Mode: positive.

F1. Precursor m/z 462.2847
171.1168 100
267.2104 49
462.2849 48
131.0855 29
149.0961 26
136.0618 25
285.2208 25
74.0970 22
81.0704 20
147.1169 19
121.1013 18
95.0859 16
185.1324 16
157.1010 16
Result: The ion is C26H40NO6+. It comes off at 4.1 min.
Annotated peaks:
- 81.0704 = C6H9+
- 95.0859 = C7H11+
- 149.0961 = C10H13O+
- 185.1324 = C14H17+
- 267.2104 = C20H27+
- 285.2208 = C20H29O+
- 462.2849 = precursor

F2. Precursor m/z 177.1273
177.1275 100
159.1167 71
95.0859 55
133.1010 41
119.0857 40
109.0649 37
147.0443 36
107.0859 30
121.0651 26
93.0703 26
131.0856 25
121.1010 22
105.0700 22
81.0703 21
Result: The ion is C12H17O+. It comes off at 3.8 min.
Annotated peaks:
- 81.0703 = C6H9+
- 93.0703 = C7H9+
- 95.0859 = C7H11+
- 105.0700 = C8H9+
- 107.0859 = C8H11+
- 109.0649 = C7H9O+
- 119.0857 = C9H11+
- 121.0651 = C8H9O+
- 177.1275 = precursor

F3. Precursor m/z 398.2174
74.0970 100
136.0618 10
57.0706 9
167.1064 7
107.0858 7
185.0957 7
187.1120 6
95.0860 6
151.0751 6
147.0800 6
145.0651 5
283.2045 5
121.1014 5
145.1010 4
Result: The ion is C20H32NO7+. It comes off at 4.6 min.
Annotated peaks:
- 57.0706 = C4H9+
- 95.0860 = C7H11+
- 107.0858 = C8H11+
- 145.0651 = C10H9O+
- 147.0800 = C10H11O+
- 151.0751 = C9H11O2+
- 167.1064 = C10H15O2+
- 185.0957 = C13H13O+
- 187.1120 = C13H15O+

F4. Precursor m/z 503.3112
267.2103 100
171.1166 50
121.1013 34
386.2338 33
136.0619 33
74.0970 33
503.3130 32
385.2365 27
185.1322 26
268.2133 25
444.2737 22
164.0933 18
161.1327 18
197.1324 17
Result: The ion is C28H43N2O6+. This ion alone may not settle the call. It comes off at 4.1 min.
Annotated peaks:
- 74.0970 = C4H12N+
- 161.1327 = C12H17+
- 185.1322 = C14H17+
- 197.1324 = C15H17+
- 267.2103 = C20H27+
- 386.2338 = C23H32NO4+
- 444.2737 = C26H38NO5+
- 503.3130 = precursor

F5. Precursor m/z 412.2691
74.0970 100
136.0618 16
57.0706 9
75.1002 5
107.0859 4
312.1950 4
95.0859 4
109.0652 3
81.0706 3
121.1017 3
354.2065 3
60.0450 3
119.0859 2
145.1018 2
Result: The ion is C22H38NO6+. This ion alone may not settle the call. It comes off at 4.6 min.
Annotated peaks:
- 57.0706 = C4H9+
- 74.0970 = C4H12N+
- 107.0859 = C8H11+

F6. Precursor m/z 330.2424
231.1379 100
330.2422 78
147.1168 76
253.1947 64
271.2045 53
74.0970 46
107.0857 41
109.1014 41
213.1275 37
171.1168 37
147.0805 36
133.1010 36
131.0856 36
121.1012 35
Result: The ion is C21H32NO2+. It comes off at 4.2 min.
Annotated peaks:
- 74.0970 = C4H12N+
- 107.0857 = C8H11+
- 109.1014 = C8H13+
- 147.0805 = C10H11O+
- 213.1275 = C15H17O+
- 231.1379 = C15H19O2+
- 253.1947 = C19H25+
- 330.2422 = precursor

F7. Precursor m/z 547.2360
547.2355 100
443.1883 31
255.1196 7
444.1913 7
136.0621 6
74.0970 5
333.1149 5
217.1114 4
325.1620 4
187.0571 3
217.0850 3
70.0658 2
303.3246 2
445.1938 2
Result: Not annotated. It comes off at 3.9 min.

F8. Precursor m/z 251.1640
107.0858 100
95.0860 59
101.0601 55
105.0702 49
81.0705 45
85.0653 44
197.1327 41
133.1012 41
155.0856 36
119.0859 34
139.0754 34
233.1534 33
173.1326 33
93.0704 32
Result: The ion is C15H23O3+. It comes off at 4.6 min.
Annotated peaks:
- 81.0705 = C6H9+
- 85.0653 = C5H9O+
- 93.0704 = C7H9+
- 95.0860 = C7H11+
- 101.0601 = C5H9O2+
- 105.0702 = C8H9+
- 107.0858 = C8H11+
- 119.0859 = C9H11+
- 139.0754 = C8H11O2+
- 155.0856 = C12H11+
- 197.1327 = C15H17+
- 233.1534 = C15H21O2+

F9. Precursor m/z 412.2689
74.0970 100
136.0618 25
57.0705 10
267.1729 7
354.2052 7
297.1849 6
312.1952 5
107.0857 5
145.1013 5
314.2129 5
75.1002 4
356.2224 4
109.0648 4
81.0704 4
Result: The ion is C22H38NO6+. This ion alone may not settle the call. It comes off at 4.2 min.
Annotated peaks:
- 57.0705 = C4H9+
- 74.0970 = C4H12N+
- 107.0857 = C8H11+
- 297.1849 = C20H25O2+

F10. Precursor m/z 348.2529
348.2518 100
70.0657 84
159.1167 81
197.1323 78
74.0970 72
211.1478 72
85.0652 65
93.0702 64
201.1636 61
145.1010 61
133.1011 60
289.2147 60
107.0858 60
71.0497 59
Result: The ion is C21H34NO3+. It comes off at 4.2 min.
Annotated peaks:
- 70.0657 = C4H8N+
- 71.0497 = C4H7O+
- 74.0970 = C4H12N+
- 85.0652 = C5H9O+
- 93.0702 = C7H9+
- 107.0858 = C8H11+
- 201.1636 = C15H21+
- 348.2518 = precursor

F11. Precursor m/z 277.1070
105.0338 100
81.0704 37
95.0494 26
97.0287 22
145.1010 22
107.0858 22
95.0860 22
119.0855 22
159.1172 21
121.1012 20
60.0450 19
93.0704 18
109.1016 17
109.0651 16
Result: The ion is C15H17O5+. It comes off at 4.4 min.
Annotated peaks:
- 81.0704 = C6H9+
- 93.0704 = C7H9+
- 95.0494 = C6H7O+
- 95.0860 = C7H11+
- 97.0287 = C5H5O2+
- 105.0338 = C7H5O+
- 107.0858 = C8H11+
- 109.0651 = C7H9O+
- 109.1016 = C8H13+
- 119.0855 = C9H11+
Possible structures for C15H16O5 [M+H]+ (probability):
- O=C1CC2C(CC(OC(=O)c3ccccc3)C2CO)O1 (26%)
- other (74%)

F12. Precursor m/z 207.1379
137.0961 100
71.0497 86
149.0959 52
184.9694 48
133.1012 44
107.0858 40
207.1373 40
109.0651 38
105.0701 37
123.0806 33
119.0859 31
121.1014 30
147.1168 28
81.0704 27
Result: The ion is C13H19O2+. It comes off at 4.2 min.
Annotated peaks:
- 71.0497 = C4H7O+
- 81.0704 = C6H9+
- 105.0701 = C8H9+
- 107.0858 = C8H11+
- 109.0651 = C7H9O+
- 119.0859 = C9H11+
- 123.0806 = C8H11O+
- 137.0961 = C9H13O+
- 149.0959 = C10H13O+
- 207.1373 = precursor
Possible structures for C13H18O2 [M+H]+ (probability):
- CC1=CCC2(O1)C(C)=CC(=O)CC2(C)C (19%)
- 3,5,5-trimethyl-4-[(E)-3-oxobut-1-enyl]cyclohex-2-en-1-one, CC(=O)C=CC1C(C)=CC(=O)CC1(C)C (12%)
- 4-Oxo-b-ionone, CC(=O)C=CC1=C(C)C(=O)CCC1(C)C (7%)
- other (62%)

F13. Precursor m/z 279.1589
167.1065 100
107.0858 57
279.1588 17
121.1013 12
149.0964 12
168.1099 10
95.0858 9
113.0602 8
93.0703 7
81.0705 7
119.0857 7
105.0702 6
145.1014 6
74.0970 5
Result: Likely formula C16H22O4 ([M+H]+, ion C16H23O4+). It comes off at 4.0 min.
Annotated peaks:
- 81.0705 = C6H9+
- 93.0703 = C7H9+
- 95.0858 = C7H11+
- 105.0702 = C8H9+
- 107.0858 = C8H11+
- 113.0602 = C6H9O2+
- 119.0857 = C9H11+
- 149.0964 = C10H13O+
- 167.1065 = C10H15O2+
- 279.1588 = precursor

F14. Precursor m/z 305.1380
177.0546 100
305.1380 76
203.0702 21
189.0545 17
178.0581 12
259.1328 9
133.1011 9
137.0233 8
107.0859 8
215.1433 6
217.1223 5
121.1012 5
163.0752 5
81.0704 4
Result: Likely formula C17H20O5 ([M+H]+, ion C17H21O5+). It comes off at 4.5 min.
Annotated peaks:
- 107.0859 = C8H11+
- 137.0233 = C7H5O3+
- 163.0752 = C10H11O2+
- 177.0546 = C10H9O3+
- 189.0545 = C11H9O3+
- 203.0702 = C12H11O3+
- 215.1433 = C15H19O+
- 217.1223 = C14H17O2+
- 259.1328 = C16H19O3+
- 305.1380 = precursor
Possible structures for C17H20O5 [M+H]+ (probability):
- CC1(C(=O)O)CCCC2(C)c3cc(O)c(O)cc3C(=O)CC12 (in silico) (9%)
- CC1(C(=O)O)CCCC2(C)c3ccc(O)c(O)c3C(=O)CC12 (in silico) (6%)
- other (85%)

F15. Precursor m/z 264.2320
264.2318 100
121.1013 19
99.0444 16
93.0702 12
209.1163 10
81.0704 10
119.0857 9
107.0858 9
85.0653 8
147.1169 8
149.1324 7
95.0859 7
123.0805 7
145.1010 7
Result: The ion is C17H30NO+. It comes off at 4.0 min.
Annotated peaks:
- 81.0704 = C6H9+
- 85.0653 = C5H9O+
- 93.0702 = C7H9+
- 95.0859 = C7H11+
- 107.0858 = C8H11+
- 119.0857 = C9H11+
- 123.0805 = C8H11O+
- 149.1324 = C11H17+
- 264.2318 = precursor
Possible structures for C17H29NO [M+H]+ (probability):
- Microgrewiapine A, CCCCC=CC=CC=CC1CCC(O)C(C)N1C (13%)
- CCC=CCC=CCC=CCCC=CCC(O)CN (in silico) (5%)
- other (82%)

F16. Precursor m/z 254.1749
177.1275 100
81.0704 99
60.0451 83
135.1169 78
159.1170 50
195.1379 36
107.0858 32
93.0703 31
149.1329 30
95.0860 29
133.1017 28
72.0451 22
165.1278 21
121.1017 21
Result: The ion is C14H24NO3+. It comes off at 4.0 min.
Annotated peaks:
- 60.0451 = C2H6NO+
- 72.0451 = C3H6NO+
- 81.0704 = C6H9+
- 93.0703 = C7H9+
- 95.0860 = C7H11+
- 107.0858 = C8H11+
- 149.1329 = C11H17+
- 165.1278 = C11H17O+
- 177.1275 = C12H17O+
- 195.1379 = C12H19O2+

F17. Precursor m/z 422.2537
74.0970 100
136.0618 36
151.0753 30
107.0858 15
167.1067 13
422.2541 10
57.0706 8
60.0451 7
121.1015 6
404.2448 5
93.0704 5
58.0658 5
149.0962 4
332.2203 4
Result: The ion is C23H36NO6+. This ion alone may not settle the call. It comes off at 4.5 min.
Annotated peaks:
- 57.0706 = C4H9+
- 58.0658 = C3H8N+
- 60.0451 = C2H6NO+
- 74.0970 = C4H12N+
- 93.0704 = C7H9+
- 107.0858 = C8H11+
- 149.0962 = C10H13O+
- 151.0753 = C9H11O2+
- 167.1067 = C10H15O2+
- 404.2448 = C23H34NO5+
- 422.2541 = precursor

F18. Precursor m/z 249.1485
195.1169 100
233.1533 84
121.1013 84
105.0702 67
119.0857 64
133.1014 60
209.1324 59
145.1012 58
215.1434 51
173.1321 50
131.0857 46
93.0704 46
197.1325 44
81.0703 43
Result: The ion is C15H21O3+. It comes off at 4.5 min.
Annotated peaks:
- 81.0703 = C6H9+
- 93.0704 = C7H9+
- 105.0702 = C8H9+
- 119.0857 = C9H11+
- 195.1169 = C15H15+

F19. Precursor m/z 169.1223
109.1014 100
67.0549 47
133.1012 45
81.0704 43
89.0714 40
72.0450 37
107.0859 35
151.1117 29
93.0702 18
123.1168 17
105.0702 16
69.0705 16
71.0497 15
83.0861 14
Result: The ion is C10H17O2+. Likely class: Lactones. It comes off at 4.5 min.
Annotated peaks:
- 67.0549 = C5H7+
- 69.0705 = C5H9+
- 71.0497 = C4H7O+
- 81.0704 = C6H9+
- 83.0861 = C6H11+
- 93.0702 = C7H9+
- 105.0702 = C8H9+
- 107.0859 = C8H11+
- 109.1014 = C8H13+
- 151.1117 = C10H15O+

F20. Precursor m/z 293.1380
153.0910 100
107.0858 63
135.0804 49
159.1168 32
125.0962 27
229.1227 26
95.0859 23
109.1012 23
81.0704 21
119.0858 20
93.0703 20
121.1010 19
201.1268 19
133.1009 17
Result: Tentative composition C16H21O5+. It comes off at 4.2 min.
Annotated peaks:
- 81.0704 = C6H9+
- 93.0703 = C7H9+
- 95.0859 = C7H11+
- 107.0858 = C8H11+
- 109.1012 = C8H13+
- 119.0858 = C9H11+
- 125.0962 = C8H13O+
- 135.0804 = C9H11O+
- 153.0910 = C9H13O2+
- 201.1268 = C14H17O+
- 229.1227 = C15H17O2+

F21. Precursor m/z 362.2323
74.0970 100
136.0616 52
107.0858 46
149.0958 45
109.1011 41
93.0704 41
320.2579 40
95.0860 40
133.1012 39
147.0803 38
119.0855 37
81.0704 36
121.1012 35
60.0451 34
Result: The ion is C21H32NO4+. It comes off at 4.1 min.
Annotated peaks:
- 81.0704 = C6H9+
- 93.0704 = C7H9+
- 95.0860 = C7H11+
- 107.0858 = C8H11+
- 109.1011 = C8H13+
- 119.0855 = C9H11+
- 147.0803 = C10H11O+
- 149.0958 = C10H13O+

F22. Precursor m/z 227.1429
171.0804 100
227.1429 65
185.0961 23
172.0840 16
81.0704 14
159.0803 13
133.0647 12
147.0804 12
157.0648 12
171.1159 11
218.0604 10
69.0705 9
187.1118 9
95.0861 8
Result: The ion is C16H19O+. It comes off at 4.3 min.
Annotated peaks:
- 69.0705 = C5H9+
- 81.0704 = C6H9+
- 95.0861 = C7H11+
- 133.0647 = C9H9O+
- 147.0804 = C10H11O+
- 157.0648 = C11H9O+
- 159.0803 = C11H11O+
- 171.0804 = C12H11O+
- 185.0961 = C13H13O+
- 187.1118 = C13H15O+
- 227.1429 = precursor

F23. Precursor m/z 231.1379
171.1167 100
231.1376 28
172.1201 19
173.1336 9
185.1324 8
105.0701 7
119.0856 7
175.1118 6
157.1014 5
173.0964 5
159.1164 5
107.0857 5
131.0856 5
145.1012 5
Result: The ion is C15H19O2+. It comes off at 4.6 min.
Annotated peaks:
- 105.0701 = C8H9+
- 107.0857 = C8H11+
- 119.0856 = C9H11+
- 173.0964 = C12H13O+
- 175.1118 = C12H15O+
- 185.1324 = C14H17+
- 231.1376 = precursor

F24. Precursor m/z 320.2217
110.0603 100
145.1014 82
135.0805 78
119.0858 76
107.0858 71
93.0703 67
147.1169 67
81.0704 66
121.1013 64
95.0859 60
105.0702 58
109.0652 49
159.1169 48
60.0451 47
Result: The ion is C19H30NO3+. It comes off at 4.0 min.
Annotated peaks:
- 60.0451 = C2H6NO+
- 81.0704 = C6H9+
- 93.0703 = C7H9+
- 95.0859 = C7H11+
- 105.0702 = C8H9+
- 107.0858 = C8H11+
- 109.0652 = C7H9O+
- 110.0603 = C6H8NO+
- 119.0858 = C9H11+
- 135.0805 = C9H11O+

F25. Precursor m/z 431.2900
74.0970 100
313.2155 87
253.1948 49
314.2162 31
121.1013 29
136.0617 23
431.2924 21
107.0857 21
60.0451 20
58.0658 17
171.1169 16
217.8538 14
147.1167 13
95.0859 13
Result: The ion is C25H39N2O4+. This ion alone may not settle the call. It comes off at 4.2 min.
Annotated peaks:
- 58.0658 = C3H8N+
- 60.0451 = C2H6NO+
- 74.0970 = C4H12N+
- 95.0859 = C7H11+
- 107.0857 = C8H11+
- 253.1948 = C19H25+
- 431.2924 = precursor

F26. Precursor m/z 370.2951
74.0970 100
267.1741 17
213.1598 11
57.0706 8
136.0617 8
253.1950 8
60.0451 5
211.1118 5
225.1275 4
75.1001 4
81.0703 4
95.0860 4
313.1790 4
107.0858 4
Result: The ion is C21H40NO4+. It comes off at 4.7 min.
Annotated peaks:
- 57.0706 = C4H9+
- 81.0703 = C6H9+
- 253.1950 = C19H25+

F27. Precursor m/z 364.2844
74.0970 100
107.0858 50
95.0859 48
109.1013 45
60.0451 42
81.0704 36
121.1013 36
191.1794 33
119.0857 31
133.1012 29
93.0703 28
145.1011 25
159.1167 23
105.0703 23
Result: The ion is C22H38NO3+. It comes off at 4.5 min.
Annotated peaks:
- 60.0451 = C2H6NO+
- 74.0970 = C4H12N+
- 81.0704 = C6H9+
- 93.0703 = C7H9+
- 95.0859 = C7H11+
- 105.0703 = C8H9+
- 107.0858 = C8H11+
- 109.1013 = C8H13+
- 119.0857 = C9H11+
- 191.1794 = C14H23+

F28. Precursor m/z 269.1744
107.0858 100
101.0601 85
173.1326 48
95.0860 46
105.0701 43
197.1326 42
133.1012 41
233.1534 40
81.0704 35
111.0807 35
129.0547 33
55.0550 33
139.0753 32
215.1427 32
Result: The ion is C15H25O4+. It comes off at 4.6 min.
Annotated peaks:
- 55.0550 = C4H7+
- 81.0704 = C6H9+
- 95.0860 = C7H11+
- 101.0601 = C5H9O2+
- 105.0701 = C8H9+
- 107.0858 = C8H11+
- 111.0807 = C7H11O+
- 129.0547 = C6H9O3+
- 139.0753 = C8H11O2+
- 197.1326 = C15H17+
- 215.1427 = C15H19O+
- 233.1534 = C15H21O2+

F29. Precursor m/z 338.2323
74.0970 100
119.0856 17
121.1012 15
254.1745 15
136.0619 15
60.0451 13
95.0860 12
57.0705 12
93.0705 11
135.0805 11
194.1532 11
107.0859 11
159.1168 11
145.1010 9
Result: The ion is C19H32NO4+. It comes off at 3.7 min.
Annotated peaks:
- 57.0705 = C4H9+
- 60.0451 = C2H6NO+
- 74.0970 = C4H12N+
- 93.0705 = C7H9+
- 95.0860 = C7H11+
- 107.0859 = C8H11+
- 119.0856 = C9H11+
- 135.0805 = C9H11O+
- 194.1532 = C12H20NO+
- 254.1745 = C14H24NO3+

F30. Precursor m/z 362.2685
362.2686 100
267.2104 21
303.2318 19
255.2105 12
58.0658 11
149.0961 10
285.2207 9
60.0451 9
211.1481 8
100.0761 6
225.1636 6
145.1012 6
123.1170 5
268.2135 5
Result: The ion is C22H36NO3+. It comes off at 4.2 min.
Annotated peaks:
- 149.0961 = C10H13O+
- 255.2105 = C19H27+
- 267.2104 = C20H27+
- 285.2207 = C20H29O+
- 303.2318 = C20H31O2+
- 362.2686 = precursor

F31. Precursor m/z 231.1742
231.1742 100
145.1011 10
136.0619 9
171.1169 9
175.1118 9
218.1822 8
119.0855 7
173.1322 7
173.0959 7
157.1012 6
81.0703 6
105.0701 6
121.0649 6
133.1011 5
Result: The ion is C16H23O+. It comes off at 3.8 min.
Annotated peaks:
- 81.0703 = C6H9+
- 105.0701 = C8H9+
- 119.0855 = C9H11+
- 121.0649 = C8H9O+
- 173.0959 = C12H13O+
- 175.1118 = C12H15O+
- 231.1742 = precursor

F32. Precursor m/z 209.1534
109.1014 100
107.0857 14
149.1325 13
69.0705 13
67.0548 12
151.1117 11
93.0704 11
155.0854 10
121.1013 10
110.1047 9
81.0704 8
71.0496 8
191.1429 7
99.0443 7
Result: The ion is C13H21O2+. It comes off at 4.4 min.
Annotated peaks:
- 67.0548 = C5H7+
- 69.0705 = C5H9+
- 71.0496 = C4H7O+
- 81.0704 = C6H9+
- 93.0704 = C7H9+
- 99.0443 = C5H7O2+
- 107.0857 = C8H11+
- 109.1014 = C8H13+
- 149.1325 = C11H17+
- 151.1117 = C10H15O+
- 191.1429 = C13H19O+

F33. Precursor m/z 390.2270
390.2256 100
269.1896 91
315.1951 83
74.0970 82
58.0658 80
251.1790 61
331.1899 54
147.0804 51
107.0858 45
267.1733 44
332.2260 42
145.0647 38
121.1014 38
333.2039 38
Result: The ion is C22H32NO5+. It comes off at 3.8 min.
Annotated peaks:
- 58.0658 = C3H8N+
- 74.0970 = C4H12N+
- 107.0858 = C8H11+
- 145.0647 = C10H9O+
- 147.0804 = C10H11O+
- 251.1790 = C19H23+
- 269.1896 = C19H25O+
- 315.1951 = C20H27O3+
- 331.1899 = C20H27O4+
- 390.2256 = precursor

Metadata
Source given for the study: environmental samples
Acquired on: Q Exactive HF
Preparation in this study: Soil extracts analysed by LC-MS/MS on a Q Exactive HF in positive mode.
Setting: forest
Material: forest soil
Method: positive mode LC-MS/MS, Q Exactive HF
Title: Tuebingen Forest Soil Meta-Metabolome
